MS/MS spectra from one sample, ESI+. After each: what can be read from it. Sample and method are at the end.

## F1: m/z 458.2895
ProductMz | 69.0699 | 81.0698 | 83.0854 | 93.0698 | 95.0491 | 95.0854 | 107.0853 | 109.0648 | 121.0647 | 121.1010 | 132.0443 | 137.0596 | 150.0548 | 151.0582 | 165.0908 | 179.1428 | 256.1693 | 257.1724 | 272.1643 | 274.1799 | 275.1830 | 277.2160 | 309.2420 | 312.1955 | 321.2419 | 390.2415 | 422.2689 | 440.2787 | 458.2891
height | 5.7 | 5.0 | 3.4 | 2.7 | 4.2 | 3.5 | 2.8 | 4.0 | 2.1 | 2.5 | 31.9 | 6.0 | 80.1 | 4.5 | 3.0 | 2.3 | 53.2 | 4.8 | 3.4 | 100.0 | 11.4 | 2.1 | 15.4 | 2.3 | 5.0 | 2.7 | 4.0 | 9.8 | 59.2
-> Tentative composition C27H40NO5+. (p = 0.63). Eluted at 436 s.
Annotated peaks: 458.2891 C27H40NO5+ (precursor) | 440.2787 C27H38NO4+ (H2O lost) | 321.2419 C20H33O3+ | 309.2420 C19H33O3+ | 274.1799 C17H24NO2+ | 256.1693 C17H22NO+ | 150.0548 C8H8NO2+ | 137.0596 C8H9O2+ | 132.0443 C8H6NO+ | 109.0648 C7H9O+ | 95.0491 C6H7O+ | 81.0698 C6H9+ | 69.0699 C5H9+

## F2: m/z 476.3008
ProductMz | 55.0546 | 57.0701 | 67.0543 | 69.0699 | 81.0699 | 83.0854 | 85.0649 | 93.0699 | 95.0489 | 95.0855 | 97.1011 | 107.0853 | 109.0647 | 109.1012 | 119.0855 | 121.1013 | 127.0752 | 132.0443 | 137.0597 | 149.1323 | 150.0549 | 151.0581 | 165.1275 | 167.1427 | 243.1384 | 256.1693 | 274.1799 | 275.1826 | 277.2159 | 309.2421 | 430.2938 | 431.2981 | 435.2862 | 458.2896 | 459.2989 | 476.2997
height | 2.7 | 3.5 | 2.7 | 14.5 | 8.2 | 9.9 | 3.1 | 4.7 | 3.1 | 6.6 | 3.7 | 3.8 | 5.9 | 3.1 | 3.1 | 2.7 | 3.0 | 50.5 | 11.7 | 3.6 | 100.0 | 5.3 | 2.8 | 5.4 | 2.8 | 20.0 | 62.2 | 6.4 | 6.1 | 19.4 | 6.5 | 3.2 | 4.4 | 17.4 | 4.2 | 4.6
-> Tentative composition C27H42NO6+. (p = 0.88). Eluted at 434 s.
Annotated peaks: 476.2997 C27H42NO6+ (precursor) | 458.2896 C27H40NO5+ (H2O lost) | 430.2938 C26H40NO4+ (CH2O2 lost) | 309.2421 C19H33O3+ | 277.2159 C18H29O2+ | 274.1799 C17H24NO2+ | 256.1693 C17H22NO+ | 167.1427 C11H19O+ | 150.0549 C8H8NO2+ | 137.0597 C8H9O2+ | 132.0443 C8H6NO+ | 109.0647 C7H9O+ | 95.0855 C7H11+ | 93.0699 C7H9+ | 83.0854 C6H11+ | 81.0699 C6H9+ | 69.0699 C5H9+

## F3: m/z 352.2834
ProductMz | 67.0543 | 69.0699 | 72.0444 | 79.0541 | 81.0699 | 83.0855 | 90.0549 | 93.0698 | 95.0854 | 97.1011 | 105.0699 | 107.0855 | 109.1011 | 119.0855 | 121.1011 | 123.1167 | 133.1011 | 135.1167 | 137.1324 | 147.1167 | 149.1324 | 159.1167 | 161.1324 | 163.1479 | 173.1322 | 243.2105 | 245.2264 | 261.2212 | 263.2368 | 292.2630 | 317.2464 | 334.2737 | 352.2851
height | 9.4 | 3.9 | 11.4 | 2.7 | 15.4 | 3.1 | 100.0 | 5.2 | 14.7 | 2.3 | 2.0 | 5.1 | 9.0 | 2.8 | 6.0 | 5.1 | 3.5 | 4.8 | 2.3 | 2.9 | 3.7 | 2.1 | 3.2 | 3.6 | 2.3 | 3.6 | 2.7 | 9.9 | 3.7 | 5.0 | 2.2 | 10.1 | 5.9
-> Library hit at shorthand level: FA 18:2 amide of alanine | C21H37NO3 | [M+H]+. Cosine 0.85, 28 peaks. Eluted at 432 s.
Annotated peaks: 352.2851 C21H38NO3+ (precursor) | 292.2630 C19H34NO+ (C2H4O2 lost) | 263.2368 C18H31O+ (C3H7NO2 lost) | 245.2264 C18H29+ | 163.1479 C12H19+ | 161.1324 C12H17+ | 149.1324 C11H17+ | 147.1167 C11H15+ | 137.1324 C10H17+ | 135.1167 C10H15+ | 133.1011 C10H13+ | 123.1167 C9H15+ | 119.0855 C9H11+ | 109.1011 C8H13+ | 107.0855 C8H11+ | 105.0699 C8H9+ | 97.1011 C7H13+ | 95.0854 C7H11+ | 93.0698 C7H9+ | 90.0549 C3H8NO2+ | 83.0855 C6H11+ | 81.0699 C6H9+ | 79.0541 C6H7+ | 69.0699 C5H9+ | 67.0543 C5H7+

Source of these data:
Species: Alternaria
MS platform: Q Exactive
Method: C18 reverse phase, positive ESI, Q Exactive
Time: 3 weeks
Extract: ethyl acetate
Material: fungal culture extract
Study: Chemical and Genetic Fungal Diversity
